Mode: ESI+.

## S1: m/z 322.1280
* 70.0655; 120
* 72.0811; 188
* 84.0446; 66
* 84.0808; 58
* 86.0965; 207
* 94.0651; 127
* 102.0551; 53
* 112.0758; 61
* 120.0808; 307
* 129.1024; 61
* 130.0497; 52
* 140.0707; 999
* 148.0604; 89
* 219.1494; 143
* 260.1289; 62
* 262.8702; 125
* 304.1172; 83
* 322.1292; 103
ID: The ion is C16H20NO6+. Estimated probability 0.90. Retention time: 1.0 min.
Fragment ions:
m/z 322.1292 C16H20NO6+ (precursor)
m/z 304.1172 C16H18NO5+ loss of H2O
m/z 260.1289 C15H18NO3+ loss of CH2O3
m/z 148.0604 C5H10NO4+
m/z 140.0707 C7H10NO2+
m/z 130.0497 C5H8NO3+
m/z 120.0808 C8H10N+
m/z 112.0758 C6H10NO+
m/z 102.0551 C4H8NO2+
m/z 94.0651 C6H8N+
m/z 86.0965 C5H12N+
m/z 84.0808 C5H10N+
m/z 84.0446 C4H6NO+
m/z 72.0811 C4H10N+
m/z 70.0655 C4H8N+

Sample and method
Source given for the study: environmental samples
MS platform: Q Exactive
Preparation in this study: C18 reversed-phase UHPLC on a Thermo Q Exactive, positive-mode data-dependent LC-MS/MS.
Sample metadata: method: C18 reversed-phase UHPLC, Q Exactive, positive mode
Title: EMP 500 Metabolomics
